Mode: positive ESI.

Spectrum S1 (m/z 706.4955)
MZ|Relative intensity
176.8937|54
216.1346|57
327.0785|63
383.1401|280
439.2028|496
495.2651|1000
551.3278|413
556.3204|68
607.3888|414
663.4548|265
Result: Unassigned. Retention time: 520 s.

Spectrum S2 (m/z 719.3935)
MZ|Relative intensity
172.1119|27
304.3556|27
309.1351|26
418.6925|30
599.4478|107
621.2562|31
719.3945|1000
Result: No confident match or formula. Retention time: 501 s.

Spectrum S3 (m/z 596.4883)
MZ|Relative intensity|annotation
149.0961|174|C10H13O+
151.1116|184|C10H15O+
153.0910|430|C9H13O2+
165.0911|362|C10H13O2+
167.1065|441|C10H15O2+
183.1014|1000|C10H15O3+
195.1013|543|C11H15O3+
213.1116|282|C11H17O4+
277.1801|389|C17H25O3+
295.1908|361|C17H27O4+
Result: C35H66NO6+; most likely C35H62O6 as [M+NH4]+. No structure assigned. Retention time: 534 s.

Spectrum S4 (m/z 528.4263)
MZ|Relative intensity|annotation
81.0700|350|C6H9+
99.0439|97|C5H7O2+
101.0596|192|C5H9O2+
121.1012|111|C9H13+
149.0960|273|C10H13O+
163.1109|236|C11H15O+
167.1068|580|C10H15O2+
191.1065|256|C12H15O2+
209.1171|1000|C12H17O3+
493.3891|260|C30H53O5+ (loss of H2O + NH3)
Result: C30H58NO6+; most likely C30H54O6 as [M+NH4]+. No structure assigned. Retention time: 503 s.

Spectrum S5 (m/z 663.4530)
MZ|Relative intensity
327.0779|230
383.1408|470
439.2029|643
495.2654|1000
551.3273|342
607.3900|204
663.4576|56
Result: Unknown. Retention time: 521 s.

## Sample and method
Species named by the depositors: Homo sapiens
MS platform: Q Exactive
Extract: ethanol
Setting: house
Material: surface swab
Data set: Homechem LCMS data
